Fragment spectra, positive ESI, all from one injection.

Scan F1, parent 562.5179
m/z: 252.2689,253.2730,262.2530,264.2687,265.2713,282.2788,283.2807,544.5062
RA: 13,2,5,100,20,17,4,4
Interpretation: [M+H]+ of Cer 18:1;O2/18:2, C36H67NO3 (rule-based lipid annotation). Retention 11.0 min.
Peaks:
  m/z 252.2689 C17H34N+
  m/z 262.2530 C18H32N+
  m/z 264.2687 C18H34N+
  m/z 282.2788 C18H36NO+
  m/z 544.5062 C36H66NO2+

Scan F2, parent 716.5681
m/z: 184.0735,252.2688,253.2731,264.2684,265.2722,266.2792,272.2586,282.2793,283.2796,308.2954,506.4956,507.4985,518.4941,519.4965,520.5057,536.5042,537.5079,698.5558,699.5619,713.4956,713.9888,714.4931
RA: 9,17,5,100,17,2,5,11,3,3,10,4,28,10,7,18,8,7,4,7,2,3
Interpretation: Ion C40H78NO9+, likely [M+H]+ of C40H77NO9; structure open. Likely class: Sphingolipids. (p = 0.99). Retention 10.3 min.
Peaks:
  m/z 252.2688 C17H34N+
  m/z 264.2684 C18H34N+
  m/z 272.2586 C16H34NO2+
  m/z 282.2793 C18H36NO+
  m/z 518.4941 C34H64NO2+
  m/z 520.5057 C34H66NO2+
  m/z 536.5042 C34H66NO3+
  m/z 698.5558 C40H76NO8+

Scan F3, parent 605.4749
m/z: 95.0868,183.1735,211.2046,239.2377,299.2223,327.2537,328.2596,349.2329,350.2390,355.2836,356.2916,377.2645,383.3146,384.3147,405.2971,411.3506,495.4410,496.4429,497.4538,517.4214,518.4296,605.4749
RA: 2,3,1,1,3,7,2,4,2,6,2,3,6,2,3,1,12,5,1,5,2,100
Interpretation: Tentative composition C35H66NaO6+. Retention 12.5 min.
Peaks:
  m/z 183.1735 C12H23O+
  m/z 211.2046 C14H27O+
  m/z 349.2329 C19H34NaO4+
  m/z 355.2836 C21H39O4+
  m/z 377.2645 C21H38NaO4+
  m/z 383.3146 C23H43O4+
  m/z 405.2971 C23H42NaO4+
  m/z 495.4410 C31H59O4+
  m/z 497.4538 C31H61O4+
  m/z 517.4214 C31H58NaO4+
  m/z 605.4749 C35H66NaO6+ precursor

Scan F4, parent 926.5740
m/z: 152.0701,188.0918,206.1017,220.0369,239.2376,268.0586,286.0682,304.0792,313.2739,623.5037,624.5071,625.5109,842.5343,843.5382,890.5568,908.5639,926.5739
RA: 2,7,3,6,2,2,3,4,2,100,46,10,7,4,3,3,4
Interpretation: Ion formula C49H85NO13P+; adduct and structure open. Likely class: Glycerophospholipids. (p = 0.96). Retention 10.4 min.
Peaks:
  m/z 188.0918 C8H14NO4+
  m/z 220.0369 C7H11NO5P+
  m/z 623.5037 C41H67O4+
  m/z 842.5343 C48H77NO9P+
  m/z 843.5382 C45H80O12P+
  m/z 926.5739 C49H85NO13P+ precursor

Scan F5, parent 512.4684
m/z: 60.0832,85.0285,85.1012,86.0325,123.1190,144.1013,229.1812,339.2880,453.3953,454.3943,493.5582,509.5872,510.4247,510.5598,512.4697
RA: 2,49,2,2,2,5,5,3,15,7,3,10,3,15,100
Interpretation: Fragments are those of a acylcarnitine. Mass fits CAR 24:0, C31H61NO4, as [M+H]+. Retention 11.0 min.
Peaks:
  m/z 85.0285 C4H5O2+
  m/z 144.1013 C7H14NO2+
  m/z 229.1812 C16H23N+•
  m/z 339.2880 C21H39O3+
  m/z 512.4697 C31H62NO4+ precursor

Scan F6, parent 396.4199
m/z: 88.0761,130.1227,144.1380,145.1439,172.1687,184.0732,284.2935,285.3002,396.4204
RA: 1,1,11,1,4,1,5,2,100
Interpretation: Ion C26H54NO+, likely [M+H]+ of C26H53NO; structure open. Likely class: Fatty Acyls. (p = 0.88). Retention 10.9 min.
Chance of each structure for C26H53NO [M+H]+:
  N-octadecyloctanamide, CCCCCCCCCCCCCCCCCCNC(=O)CCCCCCC: 0.44
  16-methyl-N-octylheptadecanamide, CCCCCCCCNC(=O)CCCCCCCCCCCCCCC(C)C: 0.13
  other: 0.43
Peaks:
  m/z 88.0761 C4H10NO+
  m/z 130.1227 C7H16NO+
  m/z 144.1380 C8H18NO+
  m/z 172.1687 C10H22NO+
  m/z 284.2935 C18H38NO+
  m/z 396.4204 C26H54NO+ precursor

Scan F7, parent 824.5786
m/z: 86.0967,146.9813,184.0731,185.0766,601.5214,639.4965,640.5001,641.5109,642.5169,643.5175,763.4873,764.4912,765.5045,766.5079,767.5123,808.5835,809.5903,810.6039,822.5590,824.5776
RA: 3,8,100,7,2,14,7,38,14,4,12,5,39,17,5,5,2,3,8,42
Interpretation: C44H84NNaO9P+ fits the precursor and fragments; [M+Na]+ of C44H84NO9P. Structure not assigned. Retention 13.2 min.
Peaks:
  m/z 146.9813 C2H5NaO4P+
  m/z 765.5045 C41H75NaO9P+
  m/z 824.5776 C44H84NNaO9P+ precursor

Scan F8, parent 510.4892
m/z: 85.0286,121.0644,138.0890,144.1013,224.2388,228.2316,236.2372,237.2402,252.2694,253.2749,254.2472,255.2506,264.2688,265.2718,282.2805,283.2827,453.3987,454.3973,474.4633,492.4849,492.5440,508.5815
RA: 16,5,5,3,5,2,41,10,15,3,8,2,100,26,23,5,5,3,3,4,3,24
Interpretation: ceramide; Cer 32:1;O2; C32H63NO3; [M+H]+. Retention 10.8 min.
Peaks:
  m/z 85.0286 C4H5O2+
  m/z 121.0644 C8H9O+
  m/z 236.2372 C16H30N+
  m/z 254.2472 C16H32NO+
  m/z 264.2688 C18H34N+

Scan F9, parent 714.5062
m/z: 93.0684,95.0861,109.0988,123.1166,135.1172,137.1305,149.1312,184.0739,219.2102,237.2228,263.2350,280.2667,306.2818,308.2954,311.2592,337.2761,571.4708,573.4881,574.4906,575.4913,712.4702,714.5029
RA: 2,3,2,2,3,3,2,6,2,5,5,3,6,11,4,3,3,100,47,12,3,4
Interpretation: Ion formula C39H73NO8P+; adduct and structure open. Likely class: Glycerophospholipids. (p = 1.00). Retention 10.6 min.
Peaks:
  m/z 308.2954 C20H38NO+
  m/z 573.4881 C37H65O4+
  m/z 714.5029 C39H73NO8P+ precursor

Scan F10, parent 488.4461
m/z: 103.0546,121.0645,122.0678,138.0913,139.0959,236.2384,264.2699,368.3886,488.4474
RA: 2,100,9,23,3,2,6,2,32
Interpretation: N-Tetracosanoyltyramine, C32H57NO2, [M+H]+, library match (level 2). SMILES CCCCCCCCCCCCCCCCCCCCCCCC(=O)NCCc1ccc(O)cc1 The spectrum does not place double bonds or branches. Class: Benzenoids / Phenols. Retention 10.8 min.
Peaks:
  m/z 103.0546 C8H7+
  m/z 121.0645 C8H9O+
  m/z 138.0913 C8H12NO+
  m/z 368.3886 C24H50NO+
  m/z 488.4474 C32H58NO2+ precursor

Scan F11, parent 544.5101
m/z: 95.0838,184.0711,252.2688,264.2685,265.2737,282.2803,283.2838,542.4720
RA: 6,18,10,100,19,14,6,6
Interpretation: ceramide; Cer 18:1;O2/18:2; C36H67NO3; [M+H-H2O]+. Retention 11.0 min.
Peaks:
  m/z 252.2688 C17H34N+
  m/z 264.2685 C18H34N+

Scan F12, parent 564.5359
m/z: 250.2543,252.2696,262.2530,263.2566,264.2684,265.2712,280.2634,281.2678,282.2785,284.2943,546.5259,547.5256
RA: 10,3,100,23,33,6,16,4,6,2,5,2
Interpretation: Lipid: Cer 36:2;O2 (C36H69NO3, [M+H]+). Retention 11.5 min.
Peaks:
  m/z 262.2530 C18H32N+
  m/z 264.2684 C18H34N+
  m/z 280.2634 C18H34NO+
  m/z 282.2785 C18H36NO+

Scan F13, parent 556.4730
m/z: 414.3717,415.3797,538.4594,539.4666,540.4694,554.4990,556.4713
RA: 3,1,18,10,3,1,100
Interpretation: Ion formula C36H62NO3+; adduct and structure open. (p = 0.97). Retention 11.3 min.
Peaks:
  m/z 414.3717 C28H48NO+
  m/z 538.4594 C36H60NO2+
  m/z 539.4666 C36H61NO2+•
  m/z 556.4713 C36H62NO3+ precursor

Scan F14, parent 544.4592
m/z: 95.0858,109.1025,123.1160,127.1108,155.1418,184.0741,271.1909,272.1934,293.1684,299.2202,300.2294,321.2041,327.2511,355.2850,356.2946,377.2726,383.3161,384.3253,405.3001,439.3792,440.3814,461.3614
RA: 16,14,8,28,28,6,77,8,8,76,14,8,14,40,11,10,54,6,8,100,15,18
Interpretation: Ion formula C31H62NO6+; adduct and structure open. Likely class: Glycerolipids. (p = 1.00). Retention 11.3 min.
Peaks:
  m/z 95.0858 C7H11+
  m/z 123.1160 C9H15+
  m/z 127.1108 C8H15O+
  m/z 155.1418 C10H19O+
  m/z 271.1909 C15H27O4+
  m/z 299.2202 C17H31O4+
  m/z 327.2511 C19H35O4+
  m/z 355.2850 C21H39O4+
  m/z 383.3161 C23H43O4+
  m/z 439.3792 C30H49NO+•

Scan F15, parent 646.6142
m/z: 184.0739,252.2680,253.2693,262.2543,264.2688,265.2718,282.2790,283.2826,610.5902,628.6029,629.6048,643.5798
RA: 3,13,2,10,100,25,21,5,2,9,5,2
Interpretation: Fragments are those of a ceramide. Mass fits Cer 18:1;O2/24:2, C42H79NO3, as [M+H]+. Retention 13.1 min.
Peaks:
  m/z 252.2680 C17H34N+
  m/z 264.2688 C18H34N+
  m/z 282.2790 C18H36NO+
  m/z 628.6029 C42H78NO2+

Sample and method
Source given for the study: food metagenome
MS platform: maXis
Setting: solid material, frozen
Material: Egg_omelet_or_scrambled_egg_with_meat_made_without_fat
Extract: ethanol-water (19:1)
Method: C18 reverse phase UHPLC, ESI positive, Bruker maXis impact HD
Project: GFOP - Food - Beverage - Data set 1
Keywords: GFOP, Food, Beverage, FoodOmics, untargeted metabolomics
